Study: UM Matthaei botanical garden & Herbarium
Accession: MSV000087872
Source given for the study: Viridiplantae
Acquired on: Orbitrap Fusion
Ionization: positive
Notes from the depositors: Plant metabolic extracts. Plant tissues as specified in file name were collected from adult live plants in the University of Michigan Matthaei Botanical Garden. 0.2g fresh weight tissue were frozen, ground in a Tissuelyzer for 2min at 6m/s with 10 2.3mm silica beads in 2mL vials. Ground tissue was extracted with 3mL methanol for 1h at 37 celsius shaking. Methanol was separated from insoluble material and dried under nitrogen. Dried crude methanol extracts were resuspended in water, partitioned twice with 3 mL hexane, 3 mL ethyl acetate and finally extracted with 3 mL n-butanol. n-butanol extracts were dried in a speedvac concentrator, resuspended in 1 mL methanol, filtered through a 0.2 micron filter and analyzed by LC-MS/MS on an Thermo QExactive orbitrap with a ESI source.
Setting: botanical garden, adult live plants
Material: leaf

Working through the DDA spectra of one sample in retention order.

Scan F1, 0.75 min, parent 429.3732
57.0709:13[C4H9+] 71.0865:12[C5H11+] 149.0964:7[C10H13O+] 163.1117:27[C11H15O+] 165.0910:100[C10H13O2+] 177.0914:11[C11H13O2+] 191.1078:12 205.1227:17[C13H17O2+] 219.1393:10 429.3723:65[precursor]
Call: Composition C29H49O2+; not identified further. Likely class: Prenol lipids.
Ranked candidates: Cc1c(C)c2c(c(C)c1O)C=CC(C)(CCCC(C)CCCC(C)CCCC(C)C)O2 as [M+H]+ (12%); Tocopherylquinone, CC1=C(C)C(=O)C(CCC(C)(O)CCCC(C)CCCC(C)CCCC(C)C)=C(C)C1=O as [M+H-H2O]+ (9%); Cc1c(C)c2c(c(C)c1O)CCC(C)(CCCC(C)CCCC(C)CCCC(C)(C)O)O2 as [M+H-H2O]+ (4%); 13-hydroxy-alpha-tocopherol, Cc1c(C)c2c(c(C)c1O)CCC(C)(CCCC(C)CCCC(C)CCCC(C)CO)O2 as [M+H-H2O]+ (3%); other (72%)

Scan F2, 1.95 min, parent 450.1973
69.0342:15[C4H5O+] 85.0289:18[C4H5O2+] 87.0446:32[C4H7O2+] 97.0289:33[C5H5O2+] 115.0392:90[C5H7O3+] 121.0650:21[C8H9O+] 133.0496:100[C5H9O4+] 145.0649:29[C10H9O+] 163.0751:19[C10H11O2+] 217.0859:23[C13H13O3+]
Call: [M+NH4]+ of C19H28O11: osmanthuside H, OCC1(O)COC(OCC2OC(OCCc3ccc(O)cc3)C(O)C(O)C2O)C1O, or an isomer much like it. Likely class: Phenols.

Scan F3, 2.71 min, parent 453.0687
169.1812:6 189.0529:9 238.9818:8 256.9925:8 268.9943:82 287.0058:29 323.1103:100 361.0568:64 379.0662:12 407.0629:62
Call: No confident match or formula.

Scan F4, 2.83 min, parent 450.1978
69.0342:16[C4H5O+] 85.0289:17[C4H5O2+] 87.0446:33[C4H7O2+] 97.0288:33[C5H5O2+] 115.0392:94[C5H7O3+] 121.0650:19[C8H9O+] 133.0496:100[C5H9O4+] 145.0648:28[C10H9O+] 163.0750:17[C10H11O2+] 217.0860:22[C13H13O3+]
Call: [M+NH4]+ of C19H28O11: osmanthuside H, OCC1(O)COC(OCC2OC(OCCc3ccc(O)cc3)C(O)C(O)C2O)C1O, or an isomer much like it. Likely class: Phenols.

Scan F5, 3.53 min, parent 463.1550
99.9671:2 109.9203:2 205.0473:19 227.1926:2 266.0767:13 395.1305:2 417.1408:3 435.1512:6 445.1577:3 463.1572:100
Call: Unknown.

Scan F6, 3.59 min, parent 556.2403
137.0598:100[C8H9O2+] 163.0753:22[C10H11O2+] 175.0754:49[C11H11O2+] 187.0753:52[C12H11O2+] 189.0910:60[C12H13O2+] 217.0862:33[C13H13O3+] 311.1267:42 323.1281:31 341.1383:66 556.2455:30[precursor]
Call: C26H34O12, [M+NH4]+, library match (level 2). SMILES COc1cc(C(O)C2COC(c3ccc(OC4OC(CO)C(O)C(O)C4O)c(OC)c3)C2CO)ccc1O A positional isomer or stereoisomer could give the same spectrum. Belongs to Lignans, neolignans and related compounds > Lignan glycosides.

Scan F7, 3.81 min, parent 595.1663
325.0706:70[C18H13O6+] 337.0706:44[C19H13O6+] 355.0811:40[C19H15O7+] 379.0811:83 409.0917:72 421.0919:47 427.1025:59[C22H19O9+] 439.1024:57 457.1133:100[C23H21O10+] 481.1128:41[C25H21O10+]
Call: Vicenin 2, C27H30O15, [M+H]+, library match (level 2). SMILES O1C(CO)C(O)C(O)C(O)C1c1c(O)c(C2OC(CO)C(O)C(O)C2O)c(O)c2c(=O)cc(-c3ccc(O)cc3)oc12. (Phenylpropanoids and polyketides > Flavonoids)

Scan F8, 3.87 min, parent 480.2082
71.0498:49[C4H7O+] 85.0289:100[C4H5O2+] 129.0548:75[C6H9O3+] 147.0650:24[C6H11O4+] 155.0701:51[C8H11O3+] 164.0912:12[C6H14NO4+] 180.0863:6[C6H14NO5+] 207.0655:8[C11H11O4+] 247.0950:6 265.1079:16
Call: Ion C20H34NO12+, likely [M+NH4]+ of C20H30O12; structure open. Likely class: Organooxygen compounds.
Ranked candidates for C20H30O12 [M+NH4]+: COc1ccc(OC2OC(COC3OC(C)C(O)C(O)C3O)C(O)C(O)C2O)cc1OC (11%); COc1ccc(OC2OC(CO)C(O)C(O)C2OC2OC(C)C(O)C(O)C2O)cc1OC (in silico) (7%); COc1ccc(OC2OC(COC3OC(C)C(O)C(O)C3O)C(O)C(O)C2O)c(OC)c1 (in silico) (3%); other (79%)

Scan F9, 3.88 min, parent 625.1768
355.0810:77[C19H15O7+] 367.0811:39[C20H15O7+] 385.0916:46[C20H17O8+] 409.0916:83 439.1024:66 451.1022:45 457.1129:58[C23H21O10+] 469.1130:55 487.1234:100[C24H23O11+] 511.1234:37[C26H23O11+]
Call: Composition C28H33O16+; not identified further.

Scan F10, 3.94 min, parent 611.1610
299.0545:47[C16H11O6+] 329.0656:100[C17H13O7+] 353.0654:55[C19H13O7+] 365.0643:8 377.0649:6 383.0767:30[C20H15O8+] 395.0758:26 413.0860:36[C21H17O9+] 431.0978:36[C21H19O10+] 449.1067:30[C21H21O11+]
Call: Composition C27H31O16+; not identified further. Likely class: Flavonoids.

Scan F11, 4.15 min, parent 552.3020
71.0498:14[C4H7O+] 83.0496:5[C5H7O+] 85.0290:26[C4H5O2+] 95.0860:4[C7H11+] 129.0547:32[C6H9O3+] 133.1012:100[C10H13+] 147.0651:7[C6H11O4+] 173.1325:44[C13H17+] 191.1430:51[C13H19O+] 209.1534:19[C13H21O2+]
Call: Ion C25H46NO12+, likely [M+NH4]+ of C25H42O12; structure open.

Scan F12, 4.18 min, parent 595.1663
313.0706:100[C17H13O6+] 337.0705:22[C19H13O6+] 343.0813:95[C18H15O7+] 367.0813:71[C20H15O7+] 397.0918:56[C21H17O8+] 409.0916:32 427.1024:40[C22H19O9+] 433.1131:24[C21H21O10+] 445.1129:43[C22H21O10+] 463.1231:36[C22H23O11+]
Call: Composition C27H31O15+; not identified further. Likely class: Flavonoids.

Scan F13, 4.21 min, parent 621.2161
113.0212:2[C3H6NaO3+] 185.0421:2[C6H10NaO5+] 201.0371:7[C6H10NaO6+] 203.0525:20[C6H12NaO6+] 209.0801:1[C11H13O4+] 232.0705:24[C11H13NaO4+•] 233.0787:8[C11H14NaO4+] 411.1407:15[C21H24NaO7+] 441.1539:2 621.2152:100[precursor]
Call: Ion C28H38NaO14+, likely [M+Na]+ of C28H38O14; structure open.
Ranked candidates for C28H38O14 [M+Na]+: COc1cc(C(OC2OC(CO)C(O)C(O)C2O)C(CO)Oc2c(OC)cc(C=CCO)cc2OC)cc(OC)c1O (49%); COc1cc(C(O)C(COC2OC(CO)C(O)C(O)C2O)Oc2c(OC)cc(CC=CO)cc2OC)cc(OC)c1O (10%); COc1cc(C(O)C(COC2C(O)OC(CO)C(O)C2O)Oc2c(OC)cc(C=CCO)cc2OC)cc(OC)c1O (4%); other (37%)

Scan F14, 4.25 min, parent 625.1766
313.0705:56[C17H13O6+] 343.0812:100[C18H15O7+] 367.0812:60[C20H15O7+] 379.0811:6 391.0807:8 397.0917:35[C21H17O8+] 409.0917:28 427.1024:36[C22H19O9+] 445.1129:39[C22H21O10+] 463.1234:26[C22H23O11+]
Call: Composition C28H33O16+; not identified further. Likely class: Flavonoids.

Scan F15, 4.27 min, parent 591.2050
95.0109:1 113.0211:2[C3H6NaO3+] 185.0419:2[C6H10NaO5+] 201.0369:8[C6H10NaO6+] 203.0525:19[C6H12NaO6+] 232.0706:14[C11H13NaO4+•] 233.0785:6 381.1288:5 411.1406:1[C21H24NaO7+] 591.2048:100[precursor]
Call: Level 3: related to the [M+Na]+ ion of a known compound, COc1ccc(C(OC2OC(CO)C(O)C(O)C2O)C(CO)Oc2ccc(C=CCO)cc2OC)cc1O, with +CH2O (+30.0106 Da). So [M+Na]+ of C27H36O13. Treat the relationship as a lead only.

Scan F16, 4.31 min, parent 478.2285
71.0498:49[C4H7O+] 83.0497:7[C5H7O+] 85.0290:100[C4H5O2+] 111.0444:7[C6H7O2+] 127.0392:6[C6H7O3+] 129.0548:77[C6H9O3+] 135.0805:45[C9H11O+] 145.0494:6[C6H9O4+] 147.0652:34[C6H11O4+] 164.0918:12[C6H14NO4+]
Call: Ion C21H36NO11+, likely [M+NH4]+ of C21H32O11; structure open. Likely class: Organooxygen compounds.

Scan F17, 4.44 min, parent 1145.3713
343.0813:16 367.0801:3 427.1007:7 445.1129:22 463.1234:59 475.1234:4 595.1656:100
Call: Not annotated.

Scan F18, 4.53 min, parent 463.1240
313.0704:100[C17H13O6+] 343.0811:92[C18H15O7+] 353.1018:12[C20H17O6+] 367.0811:69[C20H15O7+ (loss of C2H8O4)] 379.0811:13[C21H15O7+ (loss of CH8O4)] 391.0810:13[C22H15O7+ (loss of H8O4)] 397.0916:29[C21H17O8+ (loss of CH6O3)] 409.0916:39[C22H17O8+ (loss of 3 H2O)] 427.1022:37[C22H19O9+ (loss of 2 H2O)] 445.1128:18[C22H21O10+ (loss of H2O)]
Call: Composition C22H23O11+; not identified further. Likely class: Flavonoids.

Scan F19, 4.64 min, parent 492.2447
85.0289:13[C4H5O2+] 105.0187:14[C3H5O4+] 109.0290:7[C6H5O2+] 127.0391:21[C6H7O3+] 133.1013:100[C10H13+] 145.0494:14[C6H9O4+] 173.1327:45[C13H17+] 191.1430:49[C13H19O+] 209.1539:18[C13H21O2+] 231.0512:9
Call: Ion C22H38NO11+, likely [M+NH4]+ of C22H34O11; structure open.

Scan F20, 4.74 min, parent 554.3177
71.0498:11[C4H7O+] 85.0289:25[C4H5O2+] 121.1015:11[C9H13+] 123.1171:11[C9H15+] 129.0547:15[C6H9O3+] 147.0651:14[C6H11O4+] 175.1481:47[C13H19+] 193.1589:67[C13H21O+] 207.0648:30[C11H11O4+] 211.1694:100[C13H23O2+]
Call: Ion C25H48NO12+, likely [M+NH4]+ of C25H44O12; structure open.

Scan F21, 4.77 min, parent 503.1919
85.0289:16[C4H5O2+] 137.0598:100[C8H9O2+] 161.0598:15[C10H9O2+] 163.0754:12[C10H11O2+] 175.0754:58[C11H11O2+] 199.0753:17[C13H11O2+] 279.1016:16[C18H15O3+] 291.1014:18[C19H15O3+] 311.1276:32[C19H19O4+] 323.1278:30[C20H19O4+]
Call: Composition C26H31O10+; not identified further.

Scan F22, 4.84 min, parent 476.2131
69.0342:21[C4H5O+] 85.0290:21[C4H5O2+] 87.0446:42[C4H7O2+] 97.0288:40[C5H5O2+] 115.0392:100[C5H7O3+] 133.0496:96[C5H9O4+] 137.0597:8 145.0496:10[C6H9O4+] 150.0761:14[C5H12NO4+] 165.0910:42[C10H13O2+]
Call: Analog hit: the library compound | CC(C)=CCc1cc(OC2OC(COC3OCC(O)(CO)C3O)C(O)C(O)C2O)ccc1O | [M+NH4]+ | delta -14.0157 | -CH2. Formula C21H30O11, [M+NH4]+. Likely change: one CH2 fewer (demethylated form or lower homolog). Treat the relationship as a lead only.

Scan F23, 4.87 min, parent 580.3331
71.0498:19[C4H7O+] 85.0289:21[C4H5O2+] 125.0961:29[C8H13O+] 129.0549:21[C6H9O3+] 133.1010:37[C10H13+] 143.1067:62[C8H15O2+] 149.1325:16[C11H17+] 167.1430:100[C11H19O+] 201.1636:15[C15H21+] 219.1743:64[C15H23O+]
Call: Ion C27H50NO12+, likely [M+NH4]+ of C27H46O12; structure open.

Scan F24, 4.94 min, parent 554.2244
87.0447:10[C4H7O2+] 97.0288:11[C5H5O2+] 115.0393:25[C5H7O3+] 133.0495:23[C5H9O4+] 155.1068:11[C9H15O2+] 243.1015:100[C15H15O3+] 267.1015:42[C17H15O3+] 285.1122:30[C17H17O4+] 321.1119:11 339.1224:14
Call: Ion C26H36NO12+, likely [M+NH4]+ of C26H32O12; structure open. Likely class: Stilbenes.

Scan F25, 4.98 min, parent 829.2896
125.9686:2 201.0368:4[C6H10NaO6+] 203.0527:18[C6H12NaO6+] 232.0709:6[C11H13NaO4+•] 411.1252:5[C17H24NaO10+] 440.1442:14[C22H25NaO8+•] 474.7923:2 619.2134:20[C32H36NaO11+] 649.2199:6 829.2888:100[precursor]
Call: Ion C39H50NaO18+, likely [M+Na]+ of C39H50O18; structure open. Likely class: Lignan glycosides.
Ranked candidates for C39H50O18 [M+Na]+: COc1cc(C(OC2OC(CO)C(O)C(O)C2O)C(CO)Oc2c(OC)cc(C3OCC4C(c5cc(OC)c(O)c(OC)c5)OCC34)cc2OC)cc(OC)c1O (in silico) (12%); other (88%)

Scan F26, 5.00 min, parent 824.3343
149.0594:11[C9H9O2+] 167.0706:10[C9H11O3+] 177.0545:18[C10H9O3+] 181.0495:16[C9H9O4+] 181.0858:18[C10H13O3+] 191.0701:35[C11H11O3+] 209.0808:100[C11H13O4+] 263.0913:15[C14H15O5+] 385.1287:7[C21H21O7+] 417.1542:13[C22H25O8+]
Call: Ion C39H54NO18+, likely [M+NH4]+ of C39H50O18; structure open. Likely class: Lignan glycosides.
Ranked candidates for C39H50O18 [M+NH4]+: COc1cc(C2OCC3C(c4cc(OC)c(OC(CO)C(O)c5cc(OC)c(OC6OC(CO)C(O)C(O)C6O)c(OC)c5)c(OC)c4)OCC23)cc(OC)c1O (9%); COc1cc(C(O)C(CO)Oc2c(OC)cc(C3OCC4C(c5cc(OC)c(OC6OC(CO)C(O)C(O)C6O)c(OC)c5)OCC34)cc2OC)cc(OC)c1O (7%); other (84%)

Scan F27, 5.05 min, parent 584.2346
87.0444:7[C4H7O2+] 97.0287:8[C5H5O2+] 115.0391:15[C5H7O3+] 133.0495:16[C5H9O4+] 241.0860:18[C15H13O3+] 273.1119:100[C16H17O4+] 283.0961:7[C17H15O4+] 297.1121:21[C18H17O4+] 315.1215:10 369.1332:6
Call: Ion C27H38NO13+, likely [M+NH4]+ of C27H34O13; structure open.
Ranked candidates for C27H34O13 [M+NH4]+: COc1cc(C=Cc2ccc(OC)c(O)c2)cc(OC2OC(COC3OCC(O)(CO)C3O)C(O)C(O)C2O)c1 (in silico) (18%); other (82%)

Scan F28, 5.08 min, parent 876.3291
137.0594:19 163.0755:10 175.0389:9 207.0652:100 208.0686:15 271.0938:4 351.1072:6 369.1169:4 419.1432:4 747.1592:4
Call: No annotation.

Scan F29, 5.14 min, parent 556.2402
97.0289:13[C5H5O2+] 115.0393:27[C5H7O3+] 121.0649:11[C8H9O+] 133.0496:27[C5H9O4+] 245.1172:100[C15H17O3+] 269.1173:40[C17H17O3+] 287.1271:9[C17H19O4+] 311.1279:10 323.1280:11 341.1396:9
Call: Ion C26H38NO12+, likely [M+NH4]+ of C26H34O12; structure open. Likely class: Stilbenes.

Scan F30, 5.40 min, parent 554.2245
87.0446:12[C4H7O2+] 97.0288:16[C5H5O2+] 115.0393:32[C5H7O3+] 133.0496:35[C5H9O4+] 243.1015:100[C15H15O3+] 255.1014:13[C16H15O3+] 267.1015:58[C17H15O3+] 309.1120:38 333.1114:10 339.1227:13
Call: Ion C26H36NO12+, likely [M+NH4]+ of C26H32O12; structure open. Likely class: Stilbenes.

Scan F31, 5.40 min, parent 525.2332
245.0622:3 277.1769:3[C15H26NaO3+] 289.0529:2 411.1993:2[C19H32NaO8+] 439.2285:5 463.2292:4[C23H36NaO8+ (loss of CH2O3)] 481.2409:49[C23H38NaO9+ (loss of CO2)] 507.2208:7[C24H36NaO10+ (loss of H2O)] 525.2297:100[precursor]
Call: Ion C24H38NaO11+, likely [M+Na]+ of C24H38O11; structure open.

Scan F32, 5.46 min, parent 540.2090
85.0290:32[C4H5O2+] 105.0185:19[C3H5O4+] 109.0290:14[C6H5O2+] 121.0652:16[C8H9O+] 127.0392:38[C6H7O3+] 145.0496:19[C6H9O4+] 159.0289:16[C6H7O5+] 167.0707:12[C9H11O3+] 275.1276:100[C16H19O4+] 299.1283:12[C18H19O4+]
Call: Ion C25H34NO12+, likely [M+NH4]+ of C25H30O12; structure open.

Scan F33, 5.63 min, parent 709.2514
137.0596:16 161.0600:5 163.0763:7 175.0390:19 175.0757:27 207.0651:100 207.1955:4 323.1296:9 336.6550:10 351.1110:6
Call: No annotation.

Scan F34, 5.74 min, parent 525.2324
245.0627:8[C8H14NaO7+] 259.1676:8[C15H24NaO2+] 277.1781:20[C15H26NaO3+] 287.0368:28[C9H12NaO9+] 289.0527:41[C9H14NaO9+] 363.0287:5 439.2290:7[C21H36NaO8+ (loss of C3H2O3)] 463.2299:8[C23H36NaO8+ (loss of CH2O3)] 481.2427:40 525.2310:100[precursor]
Call: Ion C24H38NaO11+, likely [M+Na]+ of C24H38O11; structure open.

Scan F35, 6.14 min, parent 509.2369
231.7997:5 245.0643:10[C8H14NaO7+] 258.0482:5 287.0376:23[C9H12NaO9+] 289.0529:100[C9H14NaO9+] 289.0825:8 336.7640:10 336.8007:12 465.2481:23 509.2354:81[precursor]
Call: Ion C24H38NaO10+, likely [M+Na]+ of C24H38O10; structure open.

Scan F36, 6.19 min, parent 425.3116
57.0343:8[C3H5O+] 59.0499:100[C3H7O+] 117.0913:47[C6H13O2+] 175.1331:11[C9H19O3+]
Call: PPG (7), C21H44O8, [M+H]+, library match (level 2). SMILES CC(O)COC(C)COC(C)COC(C)COC(C)COC(C)COC(C)CO. Belongs to Organic oxygen compounds > Organooxygen compounds.

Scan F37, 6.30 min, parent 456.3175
59.0499:39[C3H7O+] 103.0758:12[C5H11O2+] 117.0914:8[C6H13O2+] 131.0704:100[C6H11O3+] 175.1329:3 189.1121:5[C9H17O4+]
Call: Ion C21H46NO9+, likely [M+NH4]+ of C21H42O9; structure open. Likely class: Organooxygen compounds.
Ranked candidates for C21H42O9 [M+NH4]+: CC(O)COC(C)COC(C)COC(C)COC(C)COC(C)COC(C)C(=O)O (in silico) (15%); CC(O)COC(C)COC(C)COC(C)COC(C)COC(C)COCCC(=O)O (5%); other (80%)

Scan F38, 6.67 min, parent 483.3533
57.0345:8 59.0500:100[C3H7O+] 115.0759:5[C6H11O2+] 117.0913:49[C6H13O2+] 175.1323:12[C9H19O3+] 336.6802:5
Call: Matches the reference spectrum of PPG (8). Formula C24H50O9, ion [M+H]+, structure CC(O)COC(C)COC(C)COC(C)COC(C)COC(C)COC(C)COC(C)CO. A positional isomer or stereoisomer could give the same spectrum. Class: Organooxygen compounds.
